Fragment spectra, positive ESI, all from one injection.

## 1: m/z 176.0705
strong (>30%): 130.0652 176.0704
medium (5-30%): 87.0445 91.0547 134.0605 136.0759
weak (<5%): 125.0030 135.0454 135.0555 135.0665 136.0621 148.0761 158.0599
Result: Ion C10H10NO2+, likely [M+H]+ of C10H9NO2; structure open. Likely class: Indoles and derivatives. RT = 633 s.
Assigned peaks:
  87.0445 = C4H7O2+ (loss of C6H3N)
  91.0547 = C7H7+ (loss of C3H3NO2)
  130.0652 = C9H8N+ (loss of CH2O2)
  134.0605 = C8H8NO+ (loss of C2H2O)
  148.0761 = C9H10NO+ (loss of CO)
  176.0704 = C10H10NO2+ precursor

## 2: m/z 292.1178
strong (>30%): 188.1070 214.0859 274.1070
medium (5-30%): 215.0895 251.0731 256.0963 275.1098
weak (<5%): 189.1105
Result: Composition C15H18NO5+; not identified further. RT = 631 s.
Assigned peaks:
  188.1070 = C12H14NO+
  214.0859 = C13H12NO2+ (loss of C2H6O3)
  256.0963 = C15H14NO3+ (loss of 2 H2O)
  274.1070 = C15H16NO4+ (loss of H2O)

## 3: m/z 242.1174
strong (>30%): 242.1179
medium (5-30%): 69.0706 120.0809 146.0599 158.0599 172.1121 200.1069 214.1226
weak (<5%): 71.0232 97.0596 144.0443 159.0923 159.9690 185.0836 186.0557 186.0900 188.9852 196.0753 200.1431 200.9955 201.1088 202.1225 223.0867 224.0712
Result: Composition C15H16NO2+; not identified further. RT = 631 s.
Assigned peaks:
  69.0706 = C5H9+
  120.0809 = C8H10N+
  144.0443 = C9H6NO+ (loss of C6H10O)
  146.0599 = C9H8NO+ (loss of C6H8O)
  158.0599 = C10H8NO+ (loss of C5H8O)
  172.1121 = C12H14N+ (loss of C3H2O2)
  186.0557 = C11H8NO2+ (loss of C4H8)
  196.0753 = C13H10NO+ (loss of C2H6O)
  200.1069 = C13H14NO+ (loss of C2H2O)
  214.1226 = C14H16NO+ (loss of CO)
  242.1179 = C15H16NO2+ precursor

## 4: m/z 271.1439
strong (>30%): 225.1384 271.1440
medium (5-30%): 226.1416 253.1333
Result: Ion C16H19N2O2+, likely [M+H]+ of C16H18N2O2; structure open. RT = 629 s.
Assigned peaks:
  225.1384 = C15H17N2+ (loss of CH2O2)
  253.1333 = C16H17N2O+ (loss of H2O)
  271.1440 = C16H19N2O2+ precursor

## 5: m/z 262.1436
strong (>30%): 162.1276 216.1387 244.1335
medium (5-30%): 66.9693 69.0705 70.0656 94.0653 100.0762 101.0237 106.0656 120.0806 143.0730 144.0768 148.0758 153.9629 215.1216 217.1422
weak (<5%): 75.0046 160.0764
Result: Ion C15H20NO3+, likely [M+H]+ of C15H19NO3; structure open. Likely class: Benzene and substituted derivatives. RT = 633 s.
Assigned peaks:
  69.0705 = C5H9+
  70.0656 = C4H8N+
  94.0653 = C6H8N+
  100.0762 = C5H10NO+
  101.0237 = C4H5O3+
  106.0656 = C7H8N+
  120.0806 = C8H10N+
  148.0758 = C9H10NO+
  160.0764 = C10H10NO+
  162.1276 = C11H16N+
  216.1387 = C14H18NO+ (loss of CH2O2)
  244.1335 = C15H18NO2+ (loss of H2O)
Candidates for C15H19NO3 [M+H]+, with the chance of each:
  4-(4-cyclopentylanilino)-4-oxobutanoic acid, O=C(O)CCC(=O)Nc1ccc(C2CCCC2)cc1: 0.30
  not listed: 0.70

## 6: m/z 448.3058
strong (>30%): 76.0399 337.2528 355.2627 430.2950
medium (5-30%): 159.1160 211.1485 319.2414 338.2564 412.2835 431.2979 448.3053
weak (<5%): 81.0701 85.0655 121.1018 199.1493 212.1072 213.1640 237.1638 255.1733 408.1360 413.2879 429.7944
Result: Composition C26H42NO5+; not identified further. RT = 630 s.
Assigned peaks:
  76.0399 = C2H6NO2+
  85.0655 = C5H9O+
  121.1018 = C9H13+
  159.1160 = C12H15+
  211.1485 = C16H19+
  213.1640 = C16H21+
  255.1733 = C18H23O+
  319.2414 = C24H31+
  337.2528 = C24H33O+
  355.2627 = C24H35O2+ (loss of C2H7NO3)
  412.2835 = C26H38NO3+ (loss of 2 H2O)
  430.2950 = C26H40NO4+ (loss of H2O)
  448.3053 = C26H42NO5+ precursor

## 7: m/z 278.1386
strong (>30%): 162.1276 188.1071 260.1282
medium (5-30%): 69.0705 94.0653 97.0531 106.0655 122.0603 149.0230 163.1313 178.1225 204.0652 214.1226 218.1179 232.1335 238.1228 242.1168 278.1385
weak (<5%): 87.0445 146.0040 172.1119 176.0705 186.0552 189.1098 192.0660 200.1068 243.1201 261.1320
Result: Ion C15H20NO4+, likely [M+H]+ of C15H19NO4; structure open. Likely class: Benzene and substituted derivatives. RT = 625 s.
Assigned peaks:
  69.0705 = C5H9+
  94.0653 = C6H8N+
  106.0655 = C7H8N+
  122.0603 = C7H8NO+
  149.0230 = C8H5O3+
  162.1276 = C11H16N+
  172.1119 = C12H14N+
  178.1225 = C11H16NO+
  188.1071 = C12H14NO+ (loss of C3H6O3)
  200.1068 = C13H14NO+ (loss of C2H6O3)
  204.0652 = C11H10NO3+ (loss of C4H10O)
  214.1226 = C14H16NO+ (loss of CH2O2 + H2O)
  218.1179 = C13H16NO2+ (loss of C2H4O2)
  232.1335 = C14H18NO2+ (loss of CH2O2)
  242.1168 = C15H16NO2+ (loss of 2 H2O)
  260.1282 = C15H18NO3+ (loss of H2O)
  278.1385 = C15H20NO4+ precursor

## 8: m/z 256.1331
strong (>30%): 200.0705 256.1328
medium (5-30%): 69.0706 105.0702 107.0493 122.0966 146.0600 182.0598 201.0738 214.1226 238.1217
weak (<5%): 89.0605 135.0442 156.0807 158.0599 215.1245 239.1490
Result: Composition C16H18NO2+; not identified further. Possibly formed in the source. RT = 628 s.
Assigned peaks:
  69.0706 = C5H9+
  105.0702 = C8H9+
  107.0493 = C7H7O+
  122.0966 = C8H12N+
  135.0442 = C8H7O2+
  146.0600 = C9H8NO+
  156.0807 = C11H10N+
  182.0598 = C12H8NO+ (loss of C4H10O)
  200.0705 = C12H10NO2+ (loss of C4H8)
  214.1226 = C14H16NO+ (loss of C2H2O)
  238.1217 = C16H16NO+ (loss of H2O)
  256.1328 = C16H18NO2+ precursor

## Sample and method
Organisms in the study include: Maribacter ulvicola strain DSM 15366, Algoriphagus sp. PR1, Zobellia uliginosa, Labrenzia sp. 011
Study design: Marine bacteria were cultured in marine broth and extracted by solid-phase extraction with stepwise methanol elution (20, 50, 100%). The data are for metabolite profiling of the extracts, with no defined comparison.
Sample metadata: medium: marine broth; extract: SPE with methanol steps (20, 50, 100%)
Dataset: SPE extracts of four marine bacteria cultured in marine broth
MassIVE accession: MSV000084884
